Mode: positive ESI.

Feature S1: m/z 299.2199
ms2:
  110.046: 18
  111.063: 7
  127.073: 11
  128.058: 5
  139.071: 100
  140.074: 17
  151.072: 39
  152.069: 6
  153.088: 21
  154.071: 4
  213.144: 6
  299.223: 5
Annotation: Likely formula C13H26N6O2 ([M+H]+, ion C13H27N6O2+). Estimated probability 0.92. Eluted at 13.8 min.
Assigned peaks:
- 154.071 C5H8N5O+ (loss of C8H19NO)
- 213.144 C8H17N6O+ (loss of C5H10O)
Structure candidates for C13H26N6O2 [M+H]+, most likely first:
- 2-N,4-N-bis(butoxymethyl)-1,3,5-triazine-2,4,6-triamine, CCCCOCNc1nc(N)nc(NCOCCCC)n1: 0.42
- 2-N,2-N-bis(butoxymethyl)-1,3,5-triazine-2,4,6-triamine, CCCCOCN(COCCCC)c1nc(N)nc(N)n1: 0.22
- none of these: 0.36

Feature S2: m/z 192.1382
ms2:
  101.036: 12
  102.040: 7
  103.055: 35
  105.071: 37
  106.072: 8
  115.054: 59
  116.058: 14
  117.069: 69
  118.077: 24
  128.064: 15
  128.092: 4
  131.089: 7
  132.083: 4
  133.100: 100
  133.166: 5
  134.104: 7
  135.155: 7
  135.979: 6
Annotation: The ion is C12H18NO+. Estimated probability 0.98. Eluted at 15.1 min.
Assigned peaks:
- 103.055 C8H7+ (loss of C4H11NO)
- 105.071 C8H9+ (loss of C4H9NO)
- 115.054 C9H7+ (loss of C3H11NO)
- 117.069 C9H9+ (loss of C3H9NO)
- 133.100 C10H13+ (loss of C2H5NO)

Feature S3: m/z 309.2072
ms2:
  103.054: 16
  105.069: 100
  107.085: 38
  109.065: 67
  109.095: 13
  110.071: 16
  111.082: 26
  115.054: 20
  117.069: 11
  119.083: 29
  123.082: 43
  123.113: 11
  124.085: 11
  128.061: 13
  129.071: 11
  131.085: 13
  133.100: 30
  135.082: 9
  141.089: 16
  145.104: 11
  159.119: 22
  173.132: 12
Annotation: The ion is C18H29O4+. Estimated probability 0.92. Eluted at 20.0 min.
Assigned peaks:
- 103.054 C8H7+
- 105.069 C8H9+
- 107.085 C8H11+
- 109.065 C7H9O+
- 115.054 C9H7+ (loss of C9H22O4)
- 117.069 C9H9+ (loss of C9H20O4)
- 123.082 C8H11O+ (loss of C10H18O3)
- 129.071 C10H9+ (loss of C8H20O4)
- 131.085 C10H11+ (loss of C8H18O4)
- 133.100 C10H13+ (loss of C8H16O4)
- 173.132 C13H17+ (loss of C5H12O4)

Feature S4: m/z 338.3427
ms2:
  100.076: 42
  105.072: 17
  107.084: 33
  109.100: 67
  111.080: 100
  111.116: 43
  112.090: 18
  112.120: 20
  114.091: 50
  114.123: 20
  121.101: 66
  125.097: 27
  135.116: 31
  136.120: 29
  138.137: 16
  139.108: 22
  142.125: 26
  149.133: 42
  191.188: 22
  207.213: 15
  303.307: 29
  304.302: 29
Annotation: The ion is C22H44NO+. Estimated probability 0.97. Eluted at 22.7 min.
Assigned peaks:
- 100.076 C5H10NO+
- 109.100 C8H13+
- 111.080 C7H11O+
- 111.116 C8H15+
- 114.091 C6H12NO+
- 121.101 C9H13+
- 125.097 C8H13O+
- 135.116 C10H15+
- 149.133 C11H17+ (loss of C11H27NO)
- 303.307 C22H39+ (loss of H2O + NH3)
- 304.302 C21H38N+ (loss of CH6O)

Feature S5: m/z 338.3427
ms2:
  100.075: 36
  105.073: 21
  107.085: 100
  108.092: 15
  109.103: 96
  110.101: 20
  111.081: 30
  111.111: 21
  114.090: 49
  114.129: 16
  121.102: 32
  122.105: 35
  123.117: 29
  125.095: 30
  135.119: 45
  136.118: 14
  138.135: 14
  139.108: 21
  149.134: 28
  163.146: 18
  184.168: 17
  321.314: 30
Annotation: The ion is C22H44NO+. Estimated probability 0.96. Eluted at 22.7 min.
Assigned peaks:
- 100.075 C5H10NO+
- 107.085 C8H11+
- 109.103 C8H13+
- 111.081 C7H11O+
- 114.090 C6H12NO+
- 114.129 C7H16N+
- 121.102 C9H13+
- 123.117 C9H15+
- 125.095 C8H13O+
- 149.134 C11H17+ (loss of C11H27NO)
- 184.168 C11H22NO+ (loss of C11H22)
- 321.314 C22H41O+ (loss of NH3)

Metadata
Source: Salinispora
Acquired on: 6520 Quadrupole Time-of-Flight LC/MS
Data set: Molecular networking and pattern-based genome mining improves discovery of biosynthetic gene clusters and their products from Salinispora
Keywords: Salinispora, Marine Bacteria
